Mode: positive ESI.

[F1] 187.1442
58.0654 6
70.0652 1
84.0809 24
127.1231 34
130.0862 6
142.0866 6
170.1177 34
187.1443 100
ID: Ion C9H19N2O2+, likely [M+H]+ of C9H18N2O2; structure open. (p = 0.96). Observed at 531 s. Collision energy 30.
Structure candidates for C9H18N2O2 [M+H]+, most likely first: 2-[1-(3-aminopropyl)pyrrolidin-2-yl]acetic acid, NCCCN1CCCC1CC(=O)O, p=0.44 | other, p=0.56
Peaks: 187.1443: C9H19N2O2+ (precursor) | 170.1177: C9H16NO2+ (loss of NH3) | 142.0866: C7H12NO2+ (loss of C2H7N) | 130.0862: C6H12NO2+ (loss of C3H7N) | 127.1231: C7H15N2+ (loss of C2H4O2) | 84.0809: C5H10N+ | 58.0654: C3H8N+

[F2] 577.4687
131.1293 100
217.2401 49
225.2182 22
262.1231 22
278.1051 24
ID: No confident match or formula. Observed at 531 s. Collision energy 30.

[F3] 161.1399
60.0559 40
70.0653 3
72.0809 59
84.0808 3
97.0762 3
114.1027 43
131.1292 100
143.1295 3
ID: Ion C6H17N4O+, likely [M+H]+ of C6H16N4O; structure open. Likely class: Organonitrogen compounds. (p = 0.99). Observed at 534 s. Collision energy 30.
Structure candidates for C6H16N4O [M+H]+, most likely first: NC(N)=NCCCCNCO (in silico), p=0.15 | NCCCCN=C(N)NCO (in silico), p=0.05 | other, p=0.80
Peaks: 131.1292: C5H15N4+ (loss of CH2O) | 114.1027: C5H12N3+ (loss of CH5NO) | 72.0809: C4H10N+ (loss of C2H7N3O)

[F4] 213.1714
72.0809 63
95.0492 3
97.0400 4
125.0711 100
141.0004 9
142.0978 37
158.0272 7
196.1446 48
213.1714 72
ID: Ion C10H21N4O+, likely [M+H]+ of C10H20N4O; structure open. (p = 0.99). Observed at 535 s. Collision energy 30.
Peaks: 213.1714: C10H21N4O+ (precursor) | 196.1446: C10H18N3O+ (loss of NH3) | 142.0978: C6H12N3O+ (loss of C4H9N) | 125.0711: C6H9N2O+ (loss of C4H12N2) | 97.0400: C4H5N2O+ | 72.0809: C4H10N+

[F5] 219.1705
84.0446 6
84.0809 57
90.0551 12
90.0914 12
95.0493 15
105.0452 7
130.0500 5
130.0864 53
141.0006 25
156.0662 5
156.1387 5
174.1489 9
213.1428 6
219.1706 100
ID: Ion C10H23N2O3+, likely [M+H]+ of C10H22N2O3; structure open. Likely class: Carboxylic acids and derivatives. (p = 0.99). Observed at 536 s. Collision energy 30.
Structure candidates for C10H22N2O3 [M+H]+, most likely first: CCC(O)CNCCCCC(N)C(=O)O (in silico), p=0.05 | CC(O)C(C)NCCCCC(N)C(=O)O (in silico), p=0.04 | NC(CCCCNCCCCO)C(=O)O (in silico), p=0.03 | other, p=0.88
Peaks: 219.1706: C10H23N2O3+ (precursor) | 174.1489: C9H20NO2+ (loss of CH3NO) | 156.1387: C9H18NO+ (loss of CH5NO2) | 130.0864: C6H12NO2+ (loss of C4H11NO) | 95.0493: C6H7O+ | 90.0914: C4H12NO+ | 90.0551: C3H8NO2+ | 84.0809: C5H10N+ | 84.0446: C4H6NO+

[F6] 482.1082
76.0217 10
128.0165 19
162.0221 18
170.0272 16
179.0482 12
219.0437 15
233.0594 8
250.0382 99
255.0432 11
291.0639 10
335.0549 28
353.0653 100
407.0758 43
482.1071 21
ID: Ion C16H24N3O12S+, likely [M+H]+ of C16H23N3O12S; structure open. Likely class: Carboxylic acids and derivatives. (p = 0.99). Observed at 536 s. Collision energy 30.
Peaks: 482.1071: C16H24N3O12S+ (precursor) | 407.0758: C14H19N2O10S+ (loss of C2H5NO2) | 353.0653: C11H17N2O9S+ | 335.0549: C11H15N2O8S+ | 291.0639: C10H15N2O6S+ | 255.0432: C10H11N2O4S+ | 250.0382: C8H12NO6S+ | 179.0482: C5H11N2O3S+ | 170.0272: C7H8NO2S+ | 162.0221: C5H8NO3S+ | 128.0165: C5H6NOS+ | 76.0217: C2H6NS+

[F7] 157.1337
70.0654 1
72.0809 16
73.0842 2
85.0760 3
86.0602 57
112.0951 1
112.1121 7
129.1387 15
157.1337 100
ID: The ion is C8H17N2O+. (p = 1.00). Observed at 537 s. Collision energy 30.
Peaks: 157.1337: C8H17N2O+ (precursor) | 129.1387: C7H17N2+ (loss of CO) | 112.1121: C7H14N+ (loss of CH3NO) | 86.0602: C4H8NO+ (loss of C4H9N) | 85.0760: C4H9N2+ (loss of C4H8O) | 72.0809: C4H10N+ (loss of C4H7NO)

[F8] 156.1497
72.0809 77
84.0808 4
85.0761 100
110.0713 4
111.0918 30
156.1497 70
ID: The ion is C8H18N3+. (p = 1.00). Observed at 537 s. Collision energy 30.
Peaks: 156.1497: C8H18N3+ (precursor) | 111.0918: C6H11N2+ (loss of C2H7N) | 85.0761: C4H9N2+ (loss of C4H9N) | 84.0808: C5H10N+ (loss of C3H8N2) | 72.0809: C4H10N+ (loss of C4H8N2)

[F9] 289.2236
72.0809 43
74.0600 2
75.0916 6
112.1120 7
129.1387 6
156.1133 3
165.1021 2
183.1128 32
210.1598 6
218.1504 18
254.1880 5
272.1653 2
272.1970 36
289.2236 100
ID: Ion C13H29N4O3+, likely [M+H]+ of C13H28N4O3; structure open. Likely class: Carboxylic acids and derivatives. (p = 0.98). Observed at 538 s. Collision energy 30.
Peaks: 289.2236: C13H29N4O3+ (precursor) | 272.1970: C13H26N3O3+ (loss of NH3) | 218.1504: C9H20N3O3+ (loss of C4H9N) | 210.1598: C11H20N3O+ (loss of C2H9NO2) | 156.1133: C7H14N3O+ | 129.1387: C7H17N2+ | 112.1120: C7H14N+ | 75.0916: C3H11N2+ | 74.0600: C3H8NO+ | 72.0809: C4H10N+

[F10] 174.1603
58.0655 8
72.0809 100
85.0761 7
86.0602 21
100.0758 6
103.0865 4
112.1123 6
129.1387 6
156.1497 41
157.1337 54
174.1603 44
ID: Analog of 3-hydroxypropionyl spermidine (NCCCNCCCCNC(=O)CCO); mass difference -44.0262, -C2H4O. Likely C8H19N3O, observed as [M+H]+. The scaffold is a hypothesis. Observed at 539 s. Collision energy 30.
Peaks: 174.1603: C8H20N3O+ (precursor) | 157.1337: C8H17N2O+ (loss of NH3) | 156.1497: C8H18N3+ (loss of H2O) | 129.1387: C7H17N2+ (loss of CH3NO) | 112.1123: C7H14N+ (loss of CH6N2O) | 103.0865: C4H11N2O+ (loss of C4H9N) | 100.0758: C5H10NO+ (loss of C3H10N2) | 86.0602: C4H8NO+ (loss of C4H12N2) | 72.0809: C4H10N+ | 58.0655: C3H8N+

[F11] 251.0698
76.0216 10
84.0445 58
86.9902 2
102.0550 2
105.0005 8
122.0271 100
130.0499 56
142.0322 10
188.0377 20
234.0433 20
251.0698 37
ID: Neutral formula C8H14N2O5S ([M+H]+); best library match gamma-Glutamylcysteine, SMILES NC(CCC(=O)NC(CS)C(=O)O)C(=O)O. (Carboxylic acids and derivatives). Observed at 539 s. Collision energy 30.
Peaks: 251.0698: C8H15N2O5S+ (precursor) | 234.0433: C8H12NO5S+ (loss of NH3) | 188.0377: C7H10NO3S+ (loss of CH5NO2) | 142.0322: C6H8NOS+ | 130.0499: C5H8NO3+ (*C(=O)CCC(N)C(=O)O) | 122.0271: C3H8NO2S+ | 105.0005: C3H5O2S+ | 102.0550: C4H8NO2+ (*CCC(N)C(=O)O) | 86.9902: C3H3OS+ | 84.0445: C4H6NO+ | 76.0216: C2H6NS+

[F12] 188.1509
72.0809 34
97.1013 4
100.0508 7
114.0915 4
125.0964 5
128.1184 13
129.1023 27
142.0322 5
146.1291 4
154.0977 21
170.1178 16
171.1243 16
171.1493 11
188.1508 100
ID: Ion C7H18N5O+, likely [M+H]+ of C7H17N5O; structure open. Likely class: Carboxylic acids and derivatives. (p = 0.99). Observed at 541 s. Collision energy 30.
Structure candidates for C7H17N5O [M+H]+, most likely first: N=C(N)NCCCCNC(=O)CN (in silico), p=0.07 | N=C(N)NCC(=O)NCCCCN (in silico), p=0.05 | other, p=0.88
Peaks: 188.1508: C7H18N5O+ (precursor) | 171.1243: C7H15N4O+ (loss of NH3) | 146.1291: C6H16N3O+ (loss of CH2N2) | 129.1023: C6H13N2O+ (loss of CH5N3) | 128.1184: C6H14N3+ (loss of CH4N2O) | 100.0508: C3H6N3O+ (loss of C4H12N2) | 72.0809: C4H10N+

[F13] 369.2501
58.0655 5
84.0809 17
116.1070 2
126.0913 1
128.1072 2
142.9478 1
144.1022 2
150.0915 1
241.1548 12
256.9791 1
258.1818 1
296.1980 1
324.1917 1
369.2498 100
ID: Ion formula probably C18H33N4O4+. (p = 0.81). Observed at 543 s. Collision energy 30.
Peaks: 369.2498: C18H33N4O4+ (precursor) | 324.1917: C16H26N3O4+ (loss of C2H7N) | 296.1980: C15H26N3O3+ (loss of C3H7NO) | 258.1818: C12H24N3O3+ | 241.1548: C12H21N2O3+ | 150.0915: C9H12NO+ | 144.1022: C7H14NO2+ | 128.1072: C7H14NO+ | 116.1070: C6H14NO+ | 84.0809: C5H10N+ | 58.0655: C3H8N+

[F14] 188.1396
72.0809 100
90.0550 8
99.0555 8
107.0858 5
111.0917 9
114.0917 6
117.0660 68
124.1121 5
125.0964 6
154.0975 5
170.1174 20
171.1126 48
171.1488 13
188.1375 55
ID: Not annotated. Observed at 544 s. Collision energy 30.

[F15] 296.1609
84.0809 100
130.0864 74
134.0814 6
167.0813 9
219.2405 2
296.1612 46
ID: Ion formula probably C14H22N3O4+. (p = 0.65). Observed at 545 s. Collision energy 30.
Peaks: 296.1612: C14H22N3O4+ (precursor) | 167.0813: C8H11N2O2+ | 134.0814: C5H12NO3+ | 130.0864: C6H12NO2+ | 84.0809: C5H10N+

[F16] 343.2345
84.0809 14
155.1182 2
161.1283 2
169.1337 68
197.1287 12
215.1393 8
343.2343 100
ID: Ion C16H31N4O4+, likely [M+H]+ of C16H30N4O4; structure open. (p = 0.76). Observed at 546 s. Collision energy 30.
Peaks: 343.2343: C16H31N4O4+ (precursor) | 215.1393: C10H19N2O3+ | 197.1287: C10H17N2O2+ | 169.1337: C9H17N2O+ | 84.0809: C5H10N+

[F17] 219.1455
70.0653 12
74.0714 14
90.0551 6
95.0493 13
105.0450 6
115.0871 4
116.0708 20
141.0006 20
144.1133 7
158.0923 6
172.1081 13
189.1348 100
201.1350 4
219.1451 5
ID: Ion C8H19N4O3+, likely [M+H]+ of C8H18N4O3; structure open. Likely class: Carboxylic acids and derivatives. (p = 0.99). Observed at 546 s. Collision energy 30.
Peaks: 219.1451: C8H19N4O3+ (precursor) | 201.1350: C8H17N4O2+ (loss of H2O) | 189.1348: C7H17N4O2+ (loss of CH2O) | 172.1081: C7H14N3O2+ (loss of CH5NO) | 158.0923: C6H12N3O2+ (loss of C2H7NO) | 144.1133: C6H14N3O+ (loss of C2H5NO2) | 116.0708: C5H10NO2+ | 115.0871: C5H11N2O+ | 105.0450: C6H5N2+ | 95.0493: C6H7O+ | 90.0551: C3H8NO2+ | 70.0653: C4H8N+

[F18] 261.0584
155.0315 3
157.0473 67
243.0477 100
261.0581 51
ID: Ion C8H14NaO8+, likely [M+Na]+ of C8H14O8; structure open. (p = 1.00). Observed at 547 s. Collision energy 30.
Structure candidates for C8H14O8 [M+Na]+, most likely first: 3-Deoxy-manno-oct-2-ulosonic acid, O=C(O)C1(O)CC(O)C(O)C(C(O)CO)O1, p=0.29 | O=C(O)C1(O)CC(O)C(C(O)C(O)CO)O1, p=0.04 | CC(O)C(O)C(O)C(O)C(O)C(=O)C(=O)O (in silico), p=0.03 | other, p=0.64
Peaks: 261.0581: C8H14NaO8+ (precursor) | 243.0477: C8H12NaO7+ (loss of H2O) | 157.0473: C5H10NaO4+

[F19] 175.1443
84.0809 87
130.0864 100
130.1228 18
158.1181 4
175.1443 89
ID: Ion C8H19N2O2+, likely [M+H]+ of C8H18N2O2; structure open. Likely class: Carboxylic acids and derivatives. (p = 0.81). Observed at 548 s. Collision energy 30.
Structure candidates for C8H18N2O2 [M+H]+, most likely first: N6,N6-Dimethyllysine, CN(C)CCCCC(N)C(=O)O, p=0.38 | 2-amino-6-(ethylamino)hexanoic acid, CCNCCCCC(N)C(=O)O, p=0.05 | other, p=0.57
Peaks: 175.1443: C8H19N2O2+ (precursor) | 130.1228: C7H16NO+ (loss of CH3NO) | 130.0864: C6H12NO2+ (loss of C2H7N) | 84.0809: C5H10N+ (loss of C3H9NO2)

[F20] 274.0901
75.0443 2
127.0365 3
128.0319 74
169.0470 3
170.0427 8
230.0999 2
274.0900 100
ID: Ion C9H17NNaO7+, likely [M+Na]+ of C9H17NO7; structure open. (p = 0.98). Observed at 548 s. Collision energy 30.
Structure candidates for C9H17NO7 [M+Na]+, most likely first: CC1OC(OCC(N)C(=O)O)C(O)C(O)C1O, p=0.28 | CC1OC(NC(CO)C(=O)O)C(O)C(O)C1O, p=0.11 | other, p=0.61
Peaks: 274.0900: C9H17NNaO7+ (precursor) | 170.0427: C5H9NNaO4+ | 128.0319: C3H7NNaO3+

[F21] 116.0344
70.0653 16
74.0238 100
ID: The ion is C4H6NO3+. (p = 1.00). Observed at 548 s. Collision energy 30.
Structure candidates for C4H5NO3 [M+H]+, most likely first: 3-aminooxolane-2,5-dione, NC1CC(=O)OC1=O, p=0.22 | 4-oxoazetidine-2-carboxylic acid, O=C1CC(C(=O)O)N1, p=0.05 | other, p=0.73
Peaks: 74.0238: C2H4NO2+ (loss of C2H2O)

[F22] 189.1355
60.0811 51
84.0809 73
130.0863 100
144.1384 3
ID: The ion is C7H17N4O2+. Likely class: Carboxylic acids and derivatives. (p = 1.00). Observed at 548 s. Collision energy 30.
Peaks: 130.0863: C6H12NO2+ (loss of CH5N3) | 84.0809: C5H10N+ | 60.0811: C3H10N+

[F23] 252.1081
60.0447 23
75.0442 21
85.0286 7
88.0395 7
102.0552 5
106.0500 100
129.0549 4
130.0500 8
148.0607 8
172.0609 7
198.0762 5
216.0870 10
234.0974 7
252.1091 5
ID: Ion C9H18NO7+, likely [M+H]+ of C9H17NO7; structure open. Likely class: Carboxylic acids and derivatives. (p = 0.97). Observed at 549 s. Collision energy 30.
Structure candidates for C9H17NO7 [M+H]+, most likely first: CC1OC(NC(CO)C(=O)O)C(O)C(O)C1O, p=0.38 | CC1OC(OCC(N)C(=O)O)C(O)C(O)C1O, p=0.13 | other, p=0.49
Peaks: 252.1091: C9H18NO7+ (precursor) | 234.0974: C9H16NO6+ (loss of H2O) | 216.0870: C9H14NO5+ (loss of 2 H2O) | 198.0762: C9H12NO4+ (loss of 3 H2O) | 172.0609: C7H10NO4+ (loss of C2H8O3) | 148.0607: C5H10NO4+ | 130.0500: C5H8NO3+ | 106.0500: C3H8NO3+ | 102.0552: C4H8NO2+ | 88.0395: C3H6NO2+ | 85.0286: C4H5O2+ | 75.0442: C3H7O2+ | 60.0447: C2H6NO+

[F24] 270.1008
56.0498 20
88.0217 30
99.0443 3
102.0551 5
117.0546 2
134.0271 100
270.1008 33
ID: Ion C9H20NO6S+, likely [M+H]+ of C9H19NO6S; structure open. Likely class: Carboxylic acids and derivatives. (p = 0.99). Observed at 549 s. Collision energy 30.
Structure candidates for C9H19NO6S [M+H]+, most likely first: NC(CCSCC(O)C(O)C(O)CO)C(=O)O (in silico), p=0.18 | other, p=0.82
Peaks: 270.1008: C9H20NO6S+ (precursor) | 134.0271: C4H8NO2S+ | 102.0551: C4H8NO2+ | 88.0217: C3H6NS+ | 56.0498: C3H6N+

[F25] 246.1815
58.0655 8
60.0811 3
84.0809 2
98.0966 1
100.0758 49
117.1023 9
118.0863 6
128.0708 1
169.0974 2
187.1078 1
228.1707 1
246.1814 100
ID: Ion C11H24N3O3+, likely [M]+ of C11H24N3O3; structure open. Likely class: Carboxylic acids and derivatives. (p = 0.71). Observed at 550 s. Collision energy 30.
Structure candidates for C11H24N3O3 [M]+, most likely first: C[N+](C)(C)CC(=O)NCCCCC(N)C(=O)O, p=0.22 | C[N+](C)(C)CC(=O)NC(CCCCN)C(=O)O (in silico), p=0.12 | other, p=0.66
Peaks: 246.1814: C11H24N3O3+ (precursor) | 118.0863: C5H12NO2+ | 117.1023: C5H13N2O+ | 100.0758: C5H10NO+ | 60.0811: C3H10N+ | 58.0655: C3H8N+

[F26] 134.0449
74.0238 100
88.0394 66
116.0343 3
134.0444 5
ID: C4H7NO4, seen as [M+H]+; assigned to Aspartic acid, NC(CC(=O)O)C(=O)O. Likely class: Carboxylic acids and derivatives. (p = 0.97). Observed at 550 s. Collision energy 30.
Structure candidates for C4H7NO4 [M+H]+, most likely first: Aspartic acid, NC(CC(=O)O)C(=O)O, p=0.97 | other, p=0.03
Peaks: 134.0444: C4H8NO4+ (precursor) | 88.0394: C3H6NO2+ (loss of CH2O2) | 74.0238: C2H4NO2+ (loss of C2H4O2)

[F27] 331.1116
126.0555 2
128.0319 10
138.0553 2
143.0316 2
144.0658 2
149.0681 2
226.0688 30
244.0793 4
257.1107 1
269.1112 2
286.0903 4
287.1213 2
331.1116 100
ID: Ion C11H20N2NaO8+, likely [M+Na]+ of C11H20N2O8; structure open. Likely class: Organooxygen compounds. (p = 0.98). Observed at 550 s. Collision energy 30.
Structure candidates for C11H20N2O8 [M+Na]+, most likely first: Tn Antigen, CC(=O)NC1C(OCC(N)C(=O)O)OC(CO)C(O)C1O, p=0.48 | CC(=O)NC1C(NC(CO)C(=O)O)OC(CO)C(O)C1O, p=0.04 | other, p=0.48
Peaks: 331.1116: C11H20N2NaO8+ (precursor) | 287.1213: C10H20N2NaO6+ (loss of CO2) | 286.0903: C10H17NNaO7+ (loss of CH3NO) | 269.1112: C10H18N2NaO5+ (loss of CH2O3) | 244.0793: C8H15NNaO6+ (loss of C3H5NO2) | 226.0688: C8H13NNaO5+ | 149.0681: C6H10N2NaO+ | 144.0658: C6H10NO3+ | 143.0316: C4H8NaO4+ | 138.0553: C7H8NO2+ | 128.0319: C3H7NNaO3+ | 126.0555: C6H8NO2+

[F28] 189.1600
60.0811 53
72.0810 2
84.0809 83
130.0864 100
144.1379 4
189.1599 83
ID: The ion is C9H21N2O2+. Likely class: Carboxylic acids and derivatives. (p = 1.00). Observed at 551 s. Collision energy 30.
Peaks: 189.1599: C9H21N2O2+ (precursor) | 130.0864: C6H12NO2+ (loss of C3H9N) | 84.0809: C5H10N+ | 60.0811: C3H10N+

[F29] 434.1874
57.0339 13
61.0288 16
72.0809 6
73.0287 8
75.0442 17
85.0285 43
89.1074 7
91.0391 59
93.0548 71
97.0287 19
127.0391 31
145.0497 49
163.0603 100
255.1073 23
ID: Ion C15H32NO13+, likely [M+NH4]+ of C15H28O13; structure open. Likely class: Glycerolipids. (p = 0.99). Observed at 552 s. Collision energy 30.
Structure candidates for C15H28O13 [M+NH4]+, most likely first: OCC(O)COC1OC(COC2OC(CO)C(O)C(O)C2O)C(O)C(O)C1O, p=0.09 | OCC1OC(OCC(O)COC2OC(CO)C(O)C(O)C2O)C(O)C(O)C1O, p=0.05 | 2-(D-glucopyranosyloxy)-3-hydroxypropyl D-galactopyranoside, OCC(COC1OC(CO)C(O)C(O)C1O)OC1OC(CO)C(O)C(O)C1O, p=0.04 | other, p=0.82
Peaks: 255.1073: C9H19O8+ | 163.0603: C6H11O5+ | 145.0497: C6H9O4+ | 127.0391: C6H7O3+ | 97.0287: C5H5O2+ | 93.0548: C3H9O3+ | 91.0391: C3H7O3+ | 85.0285: C4H5O2+ | 75.0442: C3H7O2+ | 73.0287: C3H5O2+ | 61.0288: C2H5O2+ | 57.0339: C3H5O+

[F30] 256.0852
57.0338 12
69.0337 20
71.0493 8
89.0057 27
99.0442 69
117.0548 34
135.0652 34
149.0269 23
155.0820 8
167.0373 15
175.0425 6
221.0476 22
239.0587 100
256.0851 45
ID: The ion is C8H18NO6S+. Likely class: Carboxylic acids and derivatives. (p = 0.99). Observed at 552 s. Collision energy 30.
Peaks: 256.0851: C8H18NO6S+ (precursor) | 239.0587: C8H15O6S+ (loss of NH3) | 221.0476: C8H13O5S+ (loss of H2O + NH3) | 175.0425: C7H11O3S+ (loss of CH7NO3) | 167.0373: C5H11O4S+ (loss of C3H7NO2) | 149.0269: C5H9O3S+ | 135.0652: C5H11O4+ | 117.0548: C5H9O3+ | 99.0442: C5H7O2+ | 89.0057: C3H5OS+ | 71.0493: C4H7O+ | 69.0337: C4H5O+ | 57.0338: C3H5O+

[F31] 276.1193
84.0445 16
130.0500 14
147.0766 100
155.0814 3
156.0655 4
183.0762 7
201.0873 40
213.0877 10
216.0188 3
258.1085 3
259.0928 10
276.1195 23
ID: The ion is C10H18N3O6+. Likely class: Carboxylic acids and derivatives. (p = 1.00). Observed at 553 s. Collision energy 30.
Peaks: 276.1195: C10H18N3O6+ (precursor) | 259.0928: C10H15N2O6+ (loss of NH3) | 213.0877: C9H13N2O4+ (loss of CH5NO2) | 201.0873: C8H13N2O4+ (loss of C2H5NO2) | 183.0762: C8H11N2O3+ (loss of C2H7NO3) | 156.0655: C7H10NO3+ | 147.0766: C5H11N2O3+ | 130.0500: C5H8NO3+ | 84.0445: C4H6NO+

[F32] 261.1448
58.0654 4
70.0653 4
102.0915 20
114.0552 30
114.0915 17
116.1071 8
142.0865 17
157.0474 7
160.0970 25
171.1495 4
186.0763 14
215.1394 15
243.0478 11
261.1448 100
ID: Ion C11H21N2O5+, likely [M+H]+ of C11H20N2O5; structure open. Likely class: Carboxylic acids and derivatives. (p = 0.97). Observed at 553 s. Collision energy 30.
Structure candidates for C11H20N2O5 [M+H]+, most likely first: O=C(O)C(CCN1CCC1C(=O)O)NCCCO (in silico), p=0.16 | other, p=0.84
Peaks: 261.1448: C11H21N2O5+ (precursor) | 215.1394: C10H19N2O3+ (loss of CH2O2) | 186.0763: C8H12NO4+ (loss of C3H9NO) | 171.1495: C9H19N2O+ (loss of C2H2O4) | 160.0970: C7H14NO3+ | 142.0865: C7H12NO2+ | 116.1071: C6H14NO+ | 114.0915: C6H12NO+ | 114.0552: C5H8NO2+ | 102.0915: C5H12NO+ | 70.0653: C4H8N+ | 58.0654: C3H8N+

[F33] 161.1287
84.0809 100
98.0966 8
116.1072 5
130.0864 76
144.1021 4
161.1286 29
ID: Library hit: N-Methyllysine; C7H16N2O2; [M+H]+; CNCCCCC(N)C(=O)O. Compound class: Organic acids and derivatives > Carboxylic acids and derivatives. Observed at 553 s. Collision energy 30.
Peaks: 161.1286: C7H17N2O2+ (precursor) | 144.1021: C7H14NO2+ (loss of NH3) | 130.0864: C6H12NO2+ (loss of CH5N) | 116.1072: C6H14NO+ (loss of CH3NO) | 98.0966: C6H12N+ (loss of CH5NO2) | 84.0809: C5H10N+ (loss of C2H7NO2)

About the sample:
Source: Arabidopsis thaliana
Mass spectrometer: Thermo Q Exactive HF hybrid Orbitrap
Sample: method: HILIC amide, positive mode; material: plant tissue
Study: Arabidopsis Nit1 knockout metabolomics
